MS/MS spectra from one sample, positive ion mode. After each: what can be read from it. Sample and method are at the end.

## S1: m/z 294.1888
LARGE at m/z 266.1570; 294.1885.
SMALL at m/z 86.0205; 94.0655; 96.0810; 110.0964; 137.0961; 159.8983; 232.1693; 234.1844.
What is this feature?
Best formula C17H27NOS as [M+H]+; not identified further. tR 3.7 min.

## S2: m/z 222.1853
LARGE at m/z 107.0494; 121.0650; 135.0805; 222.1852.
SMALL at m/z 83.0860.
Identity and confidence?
Main product ions: 135.0805 C9H11O+, 121.0650 C8H9O+, 107.0494 C7H7O+. Ion formula C14H24NO+; adduct and structure open. Class: Benzene and substituted derivatives. Confidence 1.00. tR 3.4 min.

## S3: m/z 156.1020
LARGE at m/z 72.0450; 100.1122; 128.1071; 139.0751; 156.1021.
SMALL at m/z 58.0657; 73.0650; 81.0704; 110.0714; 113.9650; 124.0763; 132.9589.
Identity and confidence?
Main product ions: 139.0751 C8H11O2+, 128.1071 C7H14NO+, 100.1122 C6H14N+, 72.0450 C3H6NO+. Ion formula C8H14NO2+; adduct and structure open. Confidence 1.00. tR 3.9 min.

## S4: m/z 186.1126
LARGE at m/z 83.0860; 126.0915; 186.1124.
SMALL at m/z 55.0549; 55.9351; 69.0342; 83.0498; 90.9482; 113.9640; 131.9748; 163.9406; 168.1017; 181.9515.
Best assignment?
Peaks explained: 126.0915 C7H12NO+, 83.0860 C6H11+, 55.0549 C4H7+. Likely formula C9H15NO3 ([M+H]+, ion C9H16NO3+). Confidence 0.93. tR 3.5 min.

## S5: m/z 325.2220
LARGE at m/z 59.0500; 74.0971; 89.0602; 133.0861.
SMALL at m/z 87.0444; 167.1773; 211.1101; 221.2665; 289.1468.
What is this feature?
Likely formula C15H32O7 ([M+H]+, ion C15H33O7+). Confidence 0.96. tR 3.8 min.
Chance of each structure for C15H32O7 [M+H]+: OCCCOCCCOCCCOCCOCCOCCO (in silico), p=0.13 | CC(O)COC(C)COC(C)COCCOCCOCCO (in silico), p=0.07 | none of these, p=0.80

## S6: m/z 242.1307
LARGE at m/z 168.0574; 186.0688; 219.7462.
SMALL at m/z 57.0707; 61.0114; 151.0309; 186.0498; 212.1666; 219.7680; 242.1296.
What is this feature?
threo-Dihydrobupropion, CC(NC(C)(C)C)C(O)c1cccc(Cl)c1; C13H20ClNO, [M+H]+. No standard was run. Confidence 0.94. tR 3.8 min.
Chance of each structure for C13H20ClNO [M+H]+: threo-Dihydrobupropion, CC(NC(C)(C)C)C(O)c1cccc(Cl)c1, p=0.94 | none of these, p=0.06

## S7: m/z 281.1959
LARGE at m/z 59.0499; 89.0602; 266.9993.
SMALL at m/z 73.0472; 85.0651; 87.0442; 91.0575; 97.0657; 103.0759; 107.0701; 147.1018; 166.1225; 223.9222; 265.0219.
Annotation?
Fragments: 89.0602 C4H9O2+, 59.0499 C3H7O+. Likely formula C13H28O6 ([M+H]+, ion C13H29O6+). Class: Organooxygen compounds. Confidence 0.91. tR 3.5 min.
Chance of each structure for C13H28O6 [M+H]+: CC(O)COC(C)COC(C)COCCOCCO (in silico), p=0.06 | CC(CO)OCC(C)OCC(C)OCCOCCO (in silico), p=0.06 | OCCCOCCCOCCCOCCOCCO (in silico), p=0.03 | none of these, p=0.85

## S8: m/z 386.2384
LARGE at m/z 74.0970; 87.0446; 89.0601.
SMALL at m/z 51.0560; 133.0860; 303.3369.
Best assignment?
Likely formula C16H32O9 ([M+NH4]+, ion C16H36NO9+). Confidence 0.96. tR 3.6 min.
Chance of each structure for C16H32O9 [M+NH4]+: CC(=O)OCCOCCOCCOCCOCCOCCOCCO (in silico), p=0.07 | COC(=O)CCOCCOCCOCCOCCOCCOCCO, p=0.03 | none of these, p=0.90

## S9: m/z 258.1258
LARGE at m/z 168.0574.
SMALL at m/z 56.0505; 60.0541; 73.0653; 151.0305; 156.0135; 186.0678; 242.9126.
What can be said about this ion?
Fragments: 186.0678 C9H13ClNO+, 168.0574 C9H11ClN+, 73.0653 C4H9O+. Likely formula C13H20ClNO2 ([M+H]+, ion C13H21ClNO2+). Class: Benzene and substituted derivatives. Confidence 0.95. tR 3.3 min.
Chance of each structure for C13H20ClNO2 [M+H]+: CC(NC(C)(C)CO)C(O)c1ccc(Cl)cc1, p=0.15 | CC(NC(C)(C)CO)C(O)c1cccc(Cl)c1, p=0.13 | none of these, p=0.72

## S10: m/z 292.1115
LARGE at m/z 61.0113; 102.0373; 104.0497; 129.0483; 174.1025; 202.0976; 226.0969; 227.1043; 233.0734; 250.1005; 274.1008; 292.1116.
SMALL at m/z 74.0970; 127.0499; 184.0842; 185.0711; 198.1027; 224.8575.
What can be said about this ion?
Likely formula C14H17N3O2S ([M+H]+, ion C14H18N3O2S+). Class: Azoles. Confidence 0.98. tR 3.9 min.
Chance of each structure for C14H17N3O2S [M+H]+: CSCC(=O)Nc1c(C)n(C)n(-c2ccccc2)c1=O, p=0.15 | CSCc1c(NC(C)=O)c(=O)n(-c2ccccc2)n1C (in silico), p=0.06 | none of these, p=0.79

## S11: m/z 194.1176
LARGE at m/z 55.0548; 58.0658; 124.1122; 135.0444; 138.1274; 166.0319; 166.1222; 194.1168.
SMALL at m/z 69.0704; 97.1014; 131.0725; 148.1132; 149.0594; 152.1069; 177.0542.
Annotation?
Main product ions: 166.1222 C10H16NO+, 138.1274 C9H16N+, 135.0444 C8H7O2+, 124.1122 C8H14N+, 58.0658 C3H8N+, 55.0548 C4H7+. Ion formula C11H16NO2+; adduct and structure open. Confidence 0.93. tR 3.5 min.

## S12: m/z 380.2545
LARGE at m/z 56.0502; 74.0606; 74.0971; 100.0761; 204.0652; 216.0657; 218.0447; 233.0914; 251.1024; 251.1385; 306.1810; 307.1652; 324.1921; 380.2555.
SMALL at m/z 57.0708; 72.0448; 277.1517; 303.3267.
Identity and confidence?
Assigned ions: 251.1024 C12H15N2O4+, 74.0971 C4H12N+, 74.0606 C3H8NO+, 56.0502 C3H6N+. Celiprolol, CCN(CC)C(=O)Nc1ccc(OCC(O)CNC(C)(C)C)c(C(C)=O)c1; C20H33N3O4, [M+H]+. No standard was run. Class: Organooxygen compounds. Confidence 0.95. tR 3.8 min.
Chance of each structure for C20H33N3O4 [M+H]+: Celiprolol, CCN(CC)C(=O)Nc1ccc(OCC(O)CNC(C)(C)C)c(C(C)=O)c1, p=0.95 | none of these, p=0.05

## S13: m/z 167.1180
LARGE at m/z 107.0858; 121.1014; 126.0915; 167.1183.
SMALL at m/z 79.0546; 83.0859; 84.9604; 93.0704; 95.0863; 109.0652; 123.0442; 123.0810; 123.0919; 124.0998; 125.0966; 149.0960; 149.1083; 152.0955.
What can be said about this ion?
Ion formula C9H15N2O+; adduct and structure open. Confidence 0.96. tR 3.5 min.

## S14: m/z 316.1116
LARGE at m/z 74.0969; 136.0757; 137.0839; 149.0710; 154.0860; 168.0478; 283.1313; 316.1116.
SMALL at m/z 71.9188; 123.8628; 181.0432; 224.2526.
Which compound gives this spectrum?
Omeprazole 4-desmethylthioether, C16H17N3O2S, [M+H]+, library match (level 2). SMILES COc1ccc2[nH]c(SCc3[nH]cc(C)c(=O)c3C)nc2c1 Regioisomers cannot be ruled out by MS2. tR 3.5 min.

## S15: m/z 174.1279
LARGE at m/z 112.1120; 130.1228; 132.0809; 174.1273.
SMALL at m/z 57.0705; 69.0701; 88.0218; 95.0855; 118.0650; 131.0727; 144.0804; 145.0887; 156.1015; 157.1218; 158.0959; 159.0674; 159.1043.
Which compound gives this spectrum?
Likely formula C12H15N ([M+H]+, ion C12H16N+). Confidence 0.91. tR 3.3 min.

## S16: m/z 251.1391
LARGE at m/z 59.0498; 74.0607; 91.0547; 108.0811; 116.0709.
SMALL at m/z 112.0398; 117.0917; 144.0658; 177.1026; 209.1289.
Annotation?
Assigned ions: 209.1289 C11H17N2O2+, 144.0658 C6H10NO3+, 116.0709 C5H10NO2+, 108.0811 C7H10N+, 91.0547 C7H7+, 74.0607 C3H8NO+. Neutral formula C13H18N2O3 ([M+H]+); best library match Lacosamide, SMILES c1cccc(CNC(=O)C(COC)NC(C)=O)c1. tR 3.7 min.

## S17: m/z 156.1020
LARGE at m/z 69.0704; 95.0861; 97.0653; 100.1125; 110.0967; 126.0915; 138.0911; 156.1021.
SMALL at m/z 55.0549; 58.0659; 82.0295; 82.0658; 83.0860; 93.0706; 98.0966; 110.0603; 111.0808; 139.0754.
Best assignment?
Ion formula C8H14NO2+; adduct and structure open. Confidence 0.99. tR 3.3 min.

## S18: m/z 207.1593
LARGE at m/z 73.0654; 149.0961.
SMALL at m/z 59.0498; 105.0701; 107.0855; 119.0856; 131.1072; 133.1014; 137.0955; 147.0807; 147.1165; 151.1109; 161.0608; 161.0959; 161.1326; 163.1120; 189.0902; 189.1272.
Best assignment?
Peaks explained: 119.0856 C9H11+, 105.0701 C8H9+, 73.0654 C4H9O+, 59.0498 C3H7O+. Likely formula C10H22O4 ([M+H]+, ion C10H23O4+). Confidence 0.93. tR 3.7 min.
Chance of each structure for C10H22O4 [M+H]+: COCC(C)OCC(C)OCC(C)O, p=0.44 | 2-[2-(2-methoxypropoxy)propoxy]propan-1-ol, COC(C)COC(C)COC(C)CO, p=0.04 | none of these, p=0.52

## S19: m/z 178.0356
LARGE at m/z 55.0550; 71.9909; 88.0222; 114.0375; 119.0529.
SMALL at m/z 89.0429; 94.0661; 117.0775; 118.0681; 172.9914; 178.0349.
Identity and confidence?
Peaks explained: 119.0529 C5H11OS+, 118.0681 C5H12NS+, 114.0375 C5H8NS+, 89.0429 C4H9S+, 71.9909 C2H2NS+, 55.0550 C4H7+. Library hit: sulforaphane; C6H11NOS2; [M+H]+; C[S+]([O-])CCCCN=C=S. Isomers are not excluded. tR 3.7 min.

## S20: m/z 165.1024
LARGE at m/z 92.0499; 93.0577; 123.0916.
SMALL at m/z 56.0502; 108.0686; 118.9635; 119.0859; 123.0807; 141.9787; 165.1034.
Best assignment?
Likely formula C9H12N2O ([M+H]+, ion C9H13N2O+). Confidence 1.00. tR 3.6 min.
Chance of each structure for C9H12N2O [M+H]+: N-methyl-N'-phenylacetohydrazide, CC(=O)N(C)Nc1ccccc1, p=0.48 | none of these, p=0.52

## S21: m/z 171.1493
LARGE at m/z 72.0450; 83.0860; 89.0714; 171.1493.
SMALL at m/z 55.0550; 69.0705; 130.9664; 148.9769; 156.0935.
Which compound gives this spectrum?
Main product ions: 89.0714 C3H9N2O+, 83.0860 C6H11+, 72.0450 C3H6NO+, 55.0550 C4H7+. Likely formula C9H18N2O ([M+H]+, ion C9H19N2O+). Confidence 0.90. tR 3.8 min.
Chance of each structure for C9H18N2O [M+H]+: 3-Cyclohexyl-1,1-dimethylurea, CN(C)C(=O)NC1CCCCC1, p=0.24 | none of these, p=0.76

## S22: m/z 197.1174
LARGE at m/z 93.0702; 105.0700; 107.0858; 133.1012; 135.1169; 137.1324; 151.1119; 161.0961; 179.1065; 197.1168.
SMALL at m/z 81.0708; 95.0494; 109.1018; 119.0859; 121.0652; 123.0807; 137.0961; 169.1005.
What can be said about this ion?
Peaks explained: 179.1065 C11H15O2+, 135.1169 C10H15+, 133.1012 C10H13+, 107.0858 C8H11+. Neutral formula C11H16O3 ([M+H]+); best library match Loliolide, SMILES CC1(C)CC(O)CC2(C)OC(=O)C=C12. tR 3.8 min.

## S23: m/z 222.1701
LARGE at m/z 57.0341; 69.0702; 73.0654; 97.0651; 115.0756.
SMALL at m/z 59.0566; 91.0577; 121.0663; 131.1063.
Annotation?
Likely formula C10H20O4 ([M+NH4]+, ion C10H24NO4+). Confidence 0.98. tR 3.6 min.

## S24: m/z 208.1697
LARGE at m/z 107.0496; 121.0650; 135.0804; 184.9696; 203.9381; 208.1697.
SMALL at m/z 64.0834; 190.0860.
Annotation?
Fragments: 135.0804 C9H11O+, 121.0650 C8H9O+, 107.0496 C7H7O+. Ion formula C13H22NO+; adduct and structure open. Confidence 1.00. tR 3.3 min.

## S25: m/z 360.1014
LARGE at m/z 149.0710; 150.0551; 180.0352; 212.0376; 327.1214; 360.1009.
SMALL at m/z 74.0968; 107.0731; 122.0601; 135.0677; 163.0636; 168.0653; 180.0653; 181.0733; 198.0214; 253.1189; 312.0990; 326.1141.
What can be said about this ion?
[M+H]+, C17H17N3O4S, COc1ccc2[nH]c(SCc3ncc(C(=O)O)c(OC)c3C)nc2c1, Omeprazole sulfide 5-carboxylic acid [level 2]. tR 3.4 min.

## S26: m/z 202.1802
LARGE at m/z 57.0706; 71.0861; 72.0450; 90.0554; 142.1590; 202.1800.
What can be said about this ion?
Fragment formulas: 142.1590 C9H20N+, 90.0554 C3H8NO2+, 71.0861 C5H11+, 57.0706 C4H9+. Likely formula C11H23NO2 ([M+H]+, ion C11H24NO2+). Confidence 0.99. tR 3.7 min.

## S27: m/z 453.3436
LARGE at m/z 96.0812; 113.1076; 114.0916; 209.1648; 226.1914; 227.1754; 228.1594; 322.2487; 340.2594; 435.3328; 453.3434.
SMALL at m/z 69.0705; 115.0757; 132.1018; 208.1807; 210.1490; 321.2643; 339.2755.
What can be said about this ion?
Main product ions: 435.3328 C24H43N4O3+, 322.2487 C18H32N3O2+, 209.1648 C12H21N2O+, 114.0916 C6H12NO+. Ion formula C24H45N4O4+; adduct and structure open. Class: Lactams. Confidence 0.99. tR 3.8 min.

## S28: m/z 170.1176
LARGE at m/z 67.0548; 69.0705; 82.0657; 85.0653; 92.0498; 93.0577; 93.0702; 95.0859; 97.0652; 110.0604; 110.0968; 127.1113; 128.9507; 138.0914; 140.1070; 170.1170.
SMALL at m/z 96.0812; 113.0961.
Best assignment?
Fragment formulas: 140.1070 C8H14NO+, 138.0914 C8H12NO+, 110.0968 C7H12N+, 110.0604 C6H8NO+, 95.0859 C7H11+, 85.0653 C5H9O+. Ion formula C9H16NO2+; adduct and structure open. Confidence 1.00. tR 3.3 min.

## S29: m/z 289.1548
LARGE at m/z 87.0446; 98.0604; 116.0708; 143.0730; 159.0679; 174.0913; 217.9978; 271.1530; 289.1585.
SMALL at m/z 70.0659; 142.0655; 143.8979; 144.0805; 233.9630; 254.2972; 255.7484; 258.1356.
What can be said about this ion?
Likely formula C16H20N2O3 ([M+H]+, ion C16H21N2O3+). Confidence 0.93. tR 3.6 min.

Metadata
Source given for the study: environmental samples
Acquired on: Q Exactive HF
Preparation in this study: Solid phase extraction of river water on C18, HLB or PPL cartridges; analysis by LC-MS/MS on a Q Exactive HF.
Material: river water dissolved organic matter
Extract: C18 solid phase extraction
Title: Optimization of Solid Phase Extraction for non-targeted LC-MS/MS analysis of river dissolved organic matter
